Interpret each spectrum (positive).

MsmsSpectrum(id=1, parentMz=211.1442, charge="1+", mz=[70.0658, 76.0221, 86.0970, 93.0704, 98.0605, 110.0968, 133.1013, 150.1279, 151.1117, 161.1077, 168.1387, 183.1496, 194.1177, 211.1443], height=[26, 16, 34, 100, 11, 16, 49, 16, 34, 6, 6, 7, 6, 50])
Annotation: The ion is C11H19N2O2+. Eluted at 3.4 min.
Assigned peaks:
  m/z 70.0658 C4H8N+
  m/z 86.0970 C5H12N+
  m/z 93.0704 C7H9+
  m/z 98.0605 C5H8NO+
  m/z 110.0968 C7H12N+
  m/z 133.1013 C10H13+
  m/z 150.1279 C10H16N+
  m/z 151.1117 C10H15O+
  m/z 161.1077 C10H13N2+
  m/z 168.1387 C10H18NO+
  m/z 183.1496 C10H19N2O+
  m/z 194.1177 C11H16NO2+
  m/z 211.1443 precursor

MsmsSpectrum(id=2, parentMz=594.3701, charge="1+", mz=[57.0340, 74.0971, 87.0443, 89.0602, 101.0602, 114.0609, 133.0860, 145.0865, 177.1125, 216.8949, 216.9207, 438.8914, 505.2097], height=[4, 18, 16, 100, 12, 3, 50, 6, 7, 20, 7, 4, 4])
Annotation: Likely formula C25H52O14 ([M+NH4]+, ion C25H56NO14+). Class: Glycerolipids. Eluted at 3.6 min.
Assigned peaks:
  m/z 87.0443 C4H7O2+
  m/z 89.0602 C4H9O2+
  m/z 101.0602 C5H9O2+
  m/z 133.0860 C6H13O3+
  m/z 145.0865 C7H13O3+
  m/z 177.1125 C8H17O4+
Chance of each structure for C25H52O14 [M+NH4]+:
  0.07 OCCOCCOCCOCCOCCOCCOCC(O)COCCOCCOCCOCCOCCO (in silico)
  0.05 OCCOCCOCCOCCOCCOCCOCCOCCOCCOCCOCCOCC(O)CO (in silico)
  0.04 COC(O)COCCOCCOCCOCCOCCOCCOCCOCCOCCOCCOCCO
  0.03 OCCOCCOCCOCCOCCOCCOCCOCC(O)COCCOCCOCCOCCO (in silico)
  0.81 something else

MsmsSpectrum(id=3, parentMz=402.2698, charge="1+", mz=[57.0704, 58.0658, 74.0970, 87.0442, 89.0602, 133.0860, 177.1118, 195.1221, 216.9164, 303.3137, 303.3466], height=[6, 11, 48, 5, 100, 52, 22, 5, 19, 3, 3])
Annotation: The ion is C17H40NO9+. Class: Organooxygen compounds. Eluted at 3.6 min.
Assigned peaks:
  m/z 57.0704 C4H9+
  m/z 87.0442 C4H7O2+
  m/z 89.0602 C4H9O2+
  m/z 133.0860 C6H13O3+
  m/z 177.1118 C8H17O4+

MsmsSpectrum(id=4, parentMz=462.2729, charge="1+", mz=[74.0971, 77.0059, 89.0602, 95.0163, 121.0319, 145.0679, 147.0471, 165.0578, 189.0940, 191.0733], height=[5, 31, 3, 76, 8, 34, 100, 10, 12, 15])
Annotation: Unassigned. Eluted at 3.6 min.

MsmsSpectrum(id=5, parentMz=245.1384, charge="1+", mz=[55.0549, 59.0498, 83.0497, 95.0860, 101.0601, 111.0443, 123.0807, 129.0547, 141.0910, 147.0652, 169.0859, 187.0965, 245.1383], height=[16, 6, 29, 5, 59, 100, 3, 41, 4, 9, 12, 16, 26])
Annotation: The ion is C12H21O5+. Eluted at 3.8 min.
Assigned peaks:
  m/z 55.0549 C4H7+
  m/z 59.0498 C3H7O+
  m/z 83.0497 C5H7O+
  m/z 95.0860 C7H11+
  m/z 101.0601 C5H9O2+
  m/z 111.0443 C6H7O2+
  m/z 129.0547 C6H9O3+
  m/z 141.0910 C8H13O2+
  m/z 147.0652 C6H11O4+
  m/z 169.0859 C9H13O3+
  m/z 187.0965 C9H15O4+
  m/z 245.1383 precursor

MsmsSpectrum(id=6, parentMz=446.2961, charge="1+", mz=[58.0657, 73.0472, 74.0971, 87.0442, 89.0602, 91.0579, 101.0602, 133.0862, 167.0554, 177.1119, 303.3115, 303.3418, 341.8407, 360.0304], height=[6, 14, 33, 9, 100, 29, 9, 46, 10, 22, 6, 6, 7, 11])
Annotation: The ion is C19H44NO10+. Class: Organooxygen compounds. Eluted at 3.9 min.
Assigned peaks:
  m/z 87.0442 C4H7O2+
  m/z 89.0602 C4H9O2+
  m/z 101.0602 C5H9O2+
  m/z 133.0862 C6H13O3+
  m/z 167.0554 C5H11O6+
  m/z 177.1119 C8H17O4+

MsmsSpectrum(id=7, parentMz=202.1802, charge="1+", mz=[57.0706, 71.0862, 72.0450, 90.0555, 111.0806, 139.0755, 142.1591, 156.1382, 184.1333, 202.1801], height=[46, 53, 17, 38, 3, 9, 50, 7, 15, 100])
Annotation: Likely formula C11H23NO2 ([M+H]+, ion C11H24NO2+). Class: Carboxylic acids and derivatives. Eluted at 3.9 min.
Assigned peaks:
  m/z 57.0706 C4H9+
  m/z 71.0862 C5H11+
  m/z 72.0450 C3H6NO+
  m/z 90.0555 C3H8NO2+
  m/z 111.0806 C7H11O+
  m/z 142.1591 C9H20N+
  m/z 156.1382 C9H18NO+
  m/z 202.1801 precursor

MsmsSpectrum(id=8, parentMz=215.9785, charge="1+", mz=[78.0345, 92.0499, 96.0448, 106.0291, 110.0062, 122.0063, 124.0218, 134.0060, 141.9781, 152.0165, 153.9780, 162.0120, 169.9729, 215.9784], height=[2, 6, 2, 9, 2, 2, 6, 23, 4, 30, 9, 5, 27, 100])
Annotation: C7H5NO3S2, seen as [M+H]+. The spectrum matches 2-Benzothiazolesulfonic acid, O=S(=O)(O)c1nc2ccccc2s1 (MSI level 2). Compound class: Benzothiazoles. Eluted at 3.9 min.
Assigned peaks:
  m/z 78.0345 C5H4N+
  m/z 92.0499 C6H6N+
  m/z 96.0448 C5H6NO+
  m/z 106.0291 C6H4NO+
  m/z 110.0062 C5H4NS+
  m/z 122.0063 C6H4NS+
  m/z 124.0218 C6H6NS+
  m/z 134.0060 C7H4NS+ from *c1nc2ccccc2s1
  m/z 141.9781 C5H4NS2+
  m/z 152.0165 C7H6NOS+
  m/z 153.9780 C6H4NS2+
  m/z 169.9729 C6H4NOS2+
  m/z 215.9784 precursor

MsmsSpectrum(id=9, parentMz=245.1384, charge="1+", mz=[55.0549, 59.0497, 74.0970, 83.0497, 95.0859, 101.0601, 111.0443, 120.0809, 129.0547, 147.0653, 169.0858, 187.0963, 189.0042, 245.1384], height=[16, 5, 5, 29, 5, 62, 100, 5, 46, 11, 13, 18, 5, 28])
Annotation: The ion is C12H21O5+. Eluted at 4.0 min.
Assigned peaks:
  m/z 55.0549 C4H7+
  m/z 59.0497 C3H7O+
  m/z 83.0497 C5H7O+
  m/z 95.0859 C7H11+
  m/z 101.0601 C5H9O2+
  m/z 111.0443 C6H7O2+
  m/z 129.0547 C6H9O3+
  m/z 147.0653 C6H11O4+
  m/z 169.0858 C9H13O3+
  m/z 187.0963 C9H15O4+
  m/z 245.1384 precursor

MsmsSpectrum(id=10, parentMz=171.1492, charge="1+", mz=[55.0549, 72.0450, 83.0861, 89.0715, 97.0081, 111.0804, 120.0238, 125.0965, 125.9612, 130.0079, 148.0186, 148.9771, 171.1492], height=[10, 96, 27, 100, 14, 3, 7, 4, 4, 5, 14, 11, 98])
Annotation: Likely formula C9H18N2O ([M+H]+, ion C9H19N2O+). Eluted at 4.0 min.
Assigned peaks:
  m/z 55.0549 C4H7+
  m/z 72.0450 C3H6NO+
  m/z 83.0861 C6H11+
  m/z 89.0715 C3H9N2O+
  m/z 171.1492 precursor
Chance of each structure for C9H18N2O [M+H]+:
  0.50 3-Cyclohexyl-1,1-dimethylurea, CN(C)C(=O)NC1CCCCC1
  0.50 something else

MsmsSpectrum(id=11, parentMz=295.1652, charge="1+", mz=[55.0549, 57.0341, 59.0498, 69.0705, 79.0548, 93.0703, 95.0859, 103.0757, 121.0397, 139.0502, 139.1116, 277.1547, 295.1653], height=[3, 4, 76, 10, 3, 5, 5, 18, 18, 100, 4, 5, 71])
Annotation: Likely formula C15H22N2O4 ([M+H]+, ion C15H23N2O4+). Eluted at 4.0 min.
Assigned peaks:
  m/z 59.0498 C3H7O+
  m/z 69.0705 C5H9+
  m/z 93.0703 C7H9+
  m/z 95.0859 C7H11+
  m/z 103.0757 C5H11O2+
  m/z 121.0397 C6H5N2O+
  m/z 139.0502 C6H7N2O2+
  m/z 277.1547 C15H21N2O3+
  m/z 295.1653 precursor

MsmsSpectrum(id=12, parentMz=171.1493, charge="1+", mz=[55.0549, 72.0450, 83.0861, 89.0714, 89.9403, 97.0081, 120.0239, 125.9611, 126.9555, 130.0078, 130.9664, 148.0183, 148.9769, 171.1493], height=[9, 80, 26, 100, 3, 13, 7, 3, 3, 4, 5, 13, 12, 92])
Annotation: Likely formula C9H18N2O ([M+H]+, ion C9H19N2O+). Eluted at 4.1 min.
Assigned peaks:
  m/z 55.0549 C4H7+
  m/z 72.0450 C3H6NO+
  m/z 83.0861 C6H11+
  m/z 89.0714 C3H9N2O+
  m/z 171.1493 precursor
Chance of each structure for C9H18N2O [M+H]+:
  0.50 3-Cyclohexyl-1,1-dimethylurea, CN(C)C(=O)NC1CCCCC1
  0.50 something else

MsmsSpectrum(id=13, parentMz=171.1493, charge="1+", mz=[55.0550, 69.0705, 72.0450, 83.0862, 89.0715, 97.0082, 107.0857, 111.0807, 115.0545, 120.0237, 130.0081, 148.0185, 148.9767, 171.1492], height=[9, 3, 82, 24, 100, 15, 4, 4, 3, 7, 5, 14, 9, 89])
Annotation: Likely formula C9H18N2O ([M+H]+, ion C9H19N2O+). Eluted at 4.2 min.
Assigned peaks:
  m/z 55.0550 C4H7+
  m/z 72.0450 C3H6NO+
  m/z 83.0862 C6H11+
  m/z 89.0715 C3H9N2O+
  m/z 107.0857 C8H11+
  m/z 171.1492 precursor
Chance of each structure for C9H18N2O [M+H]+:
  0.50 3-Cyclohexyl-1,1-dimethylurea, CN(C)C(=O)NC1CCCCC1
  0.50 something else

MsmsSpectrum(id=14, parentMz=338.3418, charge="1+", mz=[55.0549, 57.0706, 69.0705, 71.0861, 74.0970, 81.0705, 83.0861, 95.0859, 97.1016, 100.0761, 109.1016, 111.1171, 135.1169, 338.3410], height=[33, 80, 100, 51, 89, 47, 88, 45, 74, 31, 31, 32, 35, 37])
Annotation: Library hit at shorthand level: FA 22:1 amide | C22H43NO | [M+H]+. Belongs to fatty acid amide. Eluted at 4.3 min.
Assigned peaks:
  m/z 55.0549 C4H7+
  m/z 57.0706 C4H9+
  m/z 69.0705 C5H9+
  m/z 71.0861 C5H11+
  m/z 81.0705 C6H9+
  m/z 83.0861 C6H11+
  m/z 95.0859 C7H11+
  m/z 97.1016 C7H13+
  m/z 100.0761 C5H10NO+
  m/z 109.1016 C8H13+
  m/z 111.1171 C8H15+
  m/z 135.1169 C10H15+
  m/z 338.3410 precursor

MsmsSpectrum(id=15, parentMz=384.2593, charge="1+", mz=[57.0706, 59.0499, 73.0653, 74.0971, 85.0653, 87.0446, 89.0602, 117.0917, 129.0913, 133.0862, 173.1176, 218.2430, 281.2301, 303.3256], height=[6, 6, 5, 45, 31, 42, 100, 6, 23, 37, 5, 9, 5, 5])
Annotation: The ion is C17H38NO8+. Class: Organooxygen compounds. Eluted at 4.3 min.
Assigned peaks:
  m/z 57.0706 C4H9+
  m/z 59.0499 C3H7O+
  m/z 73.0653 C4H9O+
  m/z 85.0653 C5H9O+
  m/z 87.0446 C4H7O2+
  m/z 89.0602 C4H9O2+
  m/z 117.0917 C6H13O2+
  m/z 129.0913 C7H13O2+
  m/z 133.0862 C6H13O3+
  m/z 173.1176 C9H17O3+

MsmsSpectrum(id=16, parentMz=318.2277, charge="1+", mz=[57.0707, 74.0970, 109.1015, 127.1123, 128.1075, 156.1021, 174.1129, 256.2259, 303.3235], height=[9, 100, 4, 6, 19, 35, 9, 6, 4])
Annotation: The ion is C16H32NO5+. Another ion of the same compound would help confirm this. Eluted at 4.4 min.
Assigned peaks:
  m/z 57.0707 C4H9+
  m/z 74.0970 C4H12N+
  m/z 127.1123 C8H15O+
  m/z 128.1075 C7H14NO+
  m/z 156.1021 C8H14NO2+
  m/z 174.1129 C8H16NO3+

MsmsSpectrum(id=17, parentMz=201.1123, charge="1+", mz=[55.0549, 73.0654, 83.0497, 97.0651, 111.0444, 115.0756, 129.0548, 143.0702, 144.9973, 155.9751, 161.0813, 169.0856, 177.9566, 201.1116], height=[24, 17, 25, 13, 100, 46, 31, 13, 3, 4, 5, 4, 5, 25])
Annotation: The ion is C10H17O4+. Eluted at 4.4 min.
Assigned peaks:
  m/z 55.0549 C4H7+
  m/z 73.0654 C4H9O+
  m/z 83.0497 C5H7O+
  m/z 97.0651 C6H9O+
  m/z 111.0444 C6H7O2+
  m/z 115.0756 C6H11O2+
  m/z 129.0548 C6H9O3+
  m/z 143.0702 C7H11O3+
  m/z 161.0813 C7H13O4+
  m/z 201.1116 precursor

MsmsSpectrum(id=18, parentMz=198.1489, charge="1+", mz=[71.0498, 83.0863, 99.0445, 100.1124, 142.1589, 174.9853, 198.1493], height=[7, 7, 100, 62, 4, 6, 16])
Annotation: The ion is C11H20NO2+. Eluted at 4.5 min.
Assigned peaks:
  m/z 71.0498 C4H7O+
  m/z 83.0863 C6H11+
  m/z 99.0445 C5H7O2+
  m/z 100.1124 C6H14N+
  m/z 142.1589 C9H20N+
  m/z 198.1493 precursor

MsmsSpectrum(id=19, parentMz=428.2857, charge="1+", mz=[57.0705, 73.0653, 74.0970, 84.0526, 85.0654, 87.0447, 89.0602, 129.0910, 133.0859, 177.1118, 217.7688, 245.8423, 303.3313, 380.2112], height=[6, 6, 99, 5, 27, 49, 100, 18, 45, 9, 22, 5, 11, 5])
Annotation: The ion is C19H42NO9+. Class: Organooxygen compounds. Eluted at 4.6 min.
Assigned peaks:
  m/z 57.0705 C4H9+
  m/z 73.0653 C4H9O+
  m/z 85.0654 C5H9O+
  m/z 87.0447 C4H7O2+
  m/z 89.0602 C4H9O2+
  m/z 129.0910 C7H13O2+
  m/z 133.0859 C6H13O3+
  m/z 177.1118 C8H17O4+

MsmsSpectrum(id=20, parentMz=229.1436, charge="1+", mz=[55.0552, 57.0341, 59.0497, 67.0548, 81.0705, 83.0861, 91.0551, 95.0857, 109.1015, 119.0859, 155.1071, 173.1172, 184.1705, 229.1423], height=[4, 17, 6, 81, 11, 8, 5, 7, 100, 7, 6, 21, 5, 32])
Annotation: Likely formula C12H20O4 ([M+H]+, ion C12H21O4+). Eluted at 4.6 min.
Assigned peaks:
  m/z 55.0552 C4H7+
  m/z 57.0341 C3H5O+
  m/z 59.0497 C3H7O+
  m/z 67.0548 C5H7+
  m/z 81.0705 C6H9+
  m/z 83.0861 C6H11+
  m/z 91.0551 C7H7+
  m/z 95.0857 C7H11+
  m/z 109.1015 C8H13+
  m/z 119.0859 C9H11+
  m/z 155.1071 C9H15O2+
  m/z 173.1172 C9H17O3+
  m/z 229.1423 precursor

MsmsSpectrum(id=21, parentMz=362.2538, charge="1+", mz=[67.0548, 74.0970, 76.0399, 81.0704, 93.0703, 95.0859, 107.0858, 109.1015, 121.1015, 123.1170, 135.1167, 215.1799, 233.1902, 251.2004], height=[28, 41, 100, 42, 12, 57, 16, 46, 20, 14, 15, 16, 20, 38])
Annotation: Likely formula C18H35NO6 ([M+H]+, ion C18H36NO6+). Class: Carboxylic acids and derivatives. Eluted at 4.6 min.
Assigned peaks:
  m/z 67.0548 C5H7+
  m/z 74.0970 C4H12N+
  m/z 76.0399 C2H6NO2+
  m/z 81.0704 C6H9+
  m/z 93.0703 C7H9+
  m/z 95.0859 C7H11+
  m/z 107.0858 C8H11+
  m/z 109.1015 C8H13+
  m/z 121.1015 C9H13+
  m/z 123.1170 C9H15+
  m/z 135.1167 C10H15+
  m/z 215.1799 C16H23+
  m/z 233.1902 C16H25O+
Chance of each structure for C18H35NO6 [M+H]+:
  0.16 O=C(O)CNC(=O)CCCCCCCC(O)C(O)CCCCCCO (in silico)
  0.84 something else

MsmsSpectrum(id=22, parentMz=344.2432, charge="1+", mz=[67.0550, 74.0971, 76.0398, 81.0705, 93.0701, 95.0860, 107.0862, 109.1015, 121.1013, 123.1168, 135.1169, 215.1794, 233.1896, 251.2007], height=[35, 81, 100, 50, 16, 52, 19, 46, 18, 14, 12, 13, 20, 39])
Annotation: Likely formula C18H33NO5 ([M+H]+, ion C18H34NO5+). Class: Carboxylic acids and derivatives. Eluted at 4.6 min.
Assigned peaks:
  m/z 67.0550 C5H7+
  m/z 74.0971 C4H12N+
  m/z 76.0398 C2H6NO2+
  m/z 81.0705 C6H9+
  m/z 93.0701 C7H9+
  m/z 95.0860 C7H11+
  m/z 107.0862 C8H11+
  m/z 109.1015 C8H13+
  m/z 121.1013 C9H13+
  m/z 123.1168 C9H15+
  m/z 135.1169 C10H15+
  m/z 215.1794 C16H23+
  m/z 251.2007 C16H27O2+
Chance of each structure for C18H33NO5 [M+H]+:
  0.09 O=C(O)CNC(=O)CCCCCCCCC(=O)CCCCCCO (in silico)
  0.03 16-(carboxymethylamino)-16-oxohexadecanoic acid, O=C(O)CCCCCCCCCCCCCCC(=O)NCC(=O)O (in silico)
  0.88 something else

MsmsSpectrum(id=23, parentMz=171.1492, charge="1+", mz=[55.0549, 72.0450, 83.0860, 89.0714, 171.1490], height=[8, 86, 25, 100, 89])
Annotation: Likely formula C9H18N2O ([M+H]+, ion C9H19N2O+). Eluted at 4.7 min.
Assigned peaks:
  m/z 55.0549 C4H7+
  m/z 72.0450 C3H6NO+
  m/z 83.0860 C6H11+
  m/z 89.0714 C3H9N2O+
  m/z 171.1490 precursor
Chance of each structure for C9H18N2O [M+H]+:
  0.14 3-Cyclohexyl-1,1-dimethylurea, CN(C)C(=O)NC1CCCCC1
  0.86 something else

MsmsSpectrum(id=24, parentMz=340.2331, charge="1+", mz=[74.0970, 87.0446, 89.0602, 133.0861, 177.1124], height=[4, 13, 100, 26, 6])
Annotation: Likely formula C15H30O7 ([M+NH4]+, ion C15H34NO7+). Eluted at 4.8 min.
Assigned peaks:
  m/z 87.0446 C4H7O2+
  m/z 89.0602 C4H9O2+
  m/z 133.0861 C6H13O3+
  m/z 177.1124 C8H17O4+
Chance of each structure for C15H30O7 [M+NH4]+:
  0.17 C=C(C)OCCOCCOCCOCCOCCOCCO
  0.09 CC=COCCOCCOCCOCCOCCOCCO
  0.05 CC1(C)OCCOCCOCCOCCOCCOCCO1 (in silico)
  0.69 something else

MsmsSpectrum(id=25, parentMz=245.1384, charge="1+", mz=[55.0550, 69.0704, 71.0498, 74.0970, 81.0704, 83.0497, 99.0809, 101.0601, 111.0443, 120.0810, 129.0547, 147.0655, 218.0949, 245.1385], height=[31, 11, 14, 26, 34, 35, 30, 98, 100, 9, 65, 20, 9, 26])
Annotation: Ion formula probably C12H21O5+. Eluted at 4.8 min.
Assigned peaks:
  m/z 55.0550 C4H7+
  m/z 69.0704 C5H9+
  m/z 71.0498 C4H7O+
  m/z 81.0704 C6H9+
  m/z 83.0497 C5H7O+
  m/z 99.0809 C6H11O+
  m/z 101.0601 C5H9O2+
  m/z 111.0443 C6H7O2+
  m/z 129.0547 C6H9O3+
  m/z 147.0655 C6H11O4+
  m/z 245.1385 precursor

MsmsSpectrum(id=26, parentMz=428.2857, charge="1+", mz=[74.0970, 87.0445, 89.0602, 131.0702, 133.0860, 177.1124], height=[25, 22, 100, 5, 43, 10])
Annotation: The ion is C19H42NO9+. Eluted at 4.9 min.
Assigned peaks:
  m/z 87.0445 C4H7O2+
  m/z 89.0602 C4H9O2+
  m/z 131.0702 C6H11O3+
  m/z 133.0860 C6H13O3+
  m/z 177.1124 C8H17O4+

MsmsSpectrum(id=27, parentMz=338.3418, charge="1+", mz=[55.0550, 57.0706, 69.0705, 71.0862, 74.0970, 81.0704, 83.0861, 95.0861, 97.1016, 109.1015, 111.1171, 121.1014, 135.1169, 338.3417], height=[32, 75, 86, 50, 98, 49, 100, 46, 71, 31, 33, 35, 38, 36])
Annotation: FA 22:1 amide, C22H43NO, [M+H]+ (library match). Belongs to fatty acid amide. Eluted at 5.0 min.
Assigned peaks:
  m/z 55.0550 C4H7+
  m/z 57.0706 C4H9+
  m/z 69.0705 C5H9+
  m/z 71.0862 C5H11+
  m/z 81.0704 C6H9+
  m/z 83.0861 C6H11+
  m/z 95.0861 C7H11+
  m/z 97.1016 C7H13+
  m/z 109.1015 C8H13+
  m/z 111.1171 C8H15+
  m/z 121.1014 C9H13+
  m/z 135.1169 C10H15+
  m/z 338.3417 precursor

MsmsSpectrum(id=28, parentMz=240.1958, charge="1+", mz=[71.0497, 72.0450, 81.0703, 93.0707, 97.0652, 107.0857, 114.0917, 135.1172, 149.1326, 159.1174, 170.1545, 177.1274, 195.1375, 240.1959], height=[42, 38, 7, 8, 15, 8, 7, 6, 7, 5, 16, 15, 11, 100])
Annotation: The ion is C14H26NO2+. Eluted at 5.0 min.
Assigned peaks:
  m/z 71.0497 C4H7O+
  m/z 72.0450 C3H6NO+
  m/z 81.0703 C6H9+
  m/z 93.0707 C7H9+
  m/z 97.0652 C6H9O+
  m/z 107.0857 C8H11+
  m/z 114.0917 C6H12NO+
  m/z 135.1172 C10H15+
  m/z 149.1326 C11H17+
  m/z 159.1174 C12H15+
  m/z 170.1545 C10H20NO+
  m/z 177.1274 C12H17O+
  m/z 240.1959 precursor

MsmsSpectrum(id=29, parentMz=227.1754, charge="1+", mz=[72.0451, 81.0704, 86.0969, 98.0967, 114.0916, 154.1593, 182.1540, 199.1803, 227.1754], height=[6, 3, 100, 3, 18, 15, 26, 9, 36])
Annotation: The ion is C12H23N2O2+. Class: Carboxylic acids and derivatives. Eluted at 5.1 min.
Assigned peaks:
  m/z 72.0451 C3H6NO+
  m/z 86.0969 C5H12N+
  m/z 114.0916 C6H12NO+
  m/z 154.1593 C10H20N+
  m/z 182.1540 C11H20NO+
  m/z 199.1803 C11H23N2O+
  m/z 227.1754 precursor

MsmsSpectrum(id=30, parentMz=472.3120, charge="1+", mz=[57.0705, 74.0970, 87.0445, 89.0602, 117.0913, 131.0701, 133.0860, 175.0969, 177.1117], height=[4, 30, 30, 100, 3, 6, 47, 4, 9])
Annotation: The ion is C21H46NO10+. Class: Organooxygen compounds. Eluted at 5.1 min.
Assigned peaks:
  m/z 87.0445 C4H7O2+
  m/z 89.0602 C4H9O2+
  m/z 131.0701 C6H11O3+
  m/z 133.0860 C6H13O3+
  m/z 175.0969 C8H15O4+

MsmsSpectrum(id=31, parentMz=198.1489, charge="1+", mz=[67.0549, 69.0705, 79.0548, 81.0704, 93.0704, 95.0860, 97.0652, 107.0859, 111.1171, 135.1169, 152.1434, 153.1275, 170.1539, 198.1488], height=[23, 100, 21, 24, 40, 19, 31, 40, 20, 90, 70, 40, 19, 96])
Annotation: The ion is C11H20NO2+. Eluted at 5.1 min.
Assigned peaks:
  m/z 67.0549 C5H7+
  m/z 69.0705 C5H9+
  m/z 79.0548 C6H7+
  m/z 81.0704 C6H9+
  m/z 93.0704 C7H9+
  m/z 95.0860 C7H11+
  m/z 97.0652 C6H9O+
  m/z 107.0859 C8H11+
  m/z 111.1171 C8H15+
  m/z 135.1169 C10H15+
  m/z 152.1434 C10H18N+
  m/z 153.1275 C10H17O+
  m/z 170.1539 C10H20NO+
  m/z 198.1488 precursor
Chance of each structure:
  0.09 azacyclododecane-2,12-dione, O=C1CCCCCCCCCC(=O)N1 as [M+H]+
  0.03 11-amino-11-oxoundecanoic acid, NC(=O)CCCCCCCCCC(=O)O as [M+H-H2O]+ (in silico)
  0.88 something else

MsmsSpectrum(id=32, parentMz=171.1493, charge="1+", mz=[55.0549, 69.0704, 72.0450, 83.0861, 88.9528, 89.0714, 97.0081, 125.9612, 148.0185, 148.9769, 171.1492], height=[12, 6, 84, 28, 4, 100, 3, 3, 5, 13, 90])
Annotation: Likely formula C9H18N2O ([M+H]+, ion C9H19N2O+). Eluted at 5.2 min.
Assigned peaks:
  m/z 55.0549 C4H7+
  m/z 69.0704 C5H9+
  m/z 72.0450 C3H6NO+
  m/z 83.0861 C6H11+
  m/z 89.0714 C3H9N2O+
  m/z 171.1492 precursor
Chance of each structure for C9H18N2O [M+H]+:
  0.50 3-Cyclohexyl-1,1-dimethylurea, CN(C)C(=O)NC1CCCCC1
  0.50 something else

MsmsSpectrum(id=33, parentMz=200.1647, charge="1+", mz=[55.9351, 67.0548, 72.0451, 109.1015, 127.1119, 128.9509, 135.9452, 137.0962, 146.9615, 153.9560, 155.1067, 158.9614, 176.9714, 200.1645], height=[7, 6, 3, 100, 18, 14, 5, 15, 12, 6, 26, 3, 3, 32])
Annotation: The ion is C11H22NO2+. Eluted at 5.2 min.
Assigned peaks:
  m/z 67.0548 C5H7+
  m/z 109.1015 C8H13+
  m/z 127.1119 C8H15O+
  m/z 137.0962 C9H13O+
  m/z 155.1067 C9H15O2+
  m/z 200.1645 precursor

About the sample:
MS platform: Q Exactive HF
Preparation in this study: Culture supernatant extracted by solid phase extraction (PPL); untargeted LC-MS/MS on Q Exactive HF.
Extract: solid phase extraction (PPL)
Run type: medium control
Dataset: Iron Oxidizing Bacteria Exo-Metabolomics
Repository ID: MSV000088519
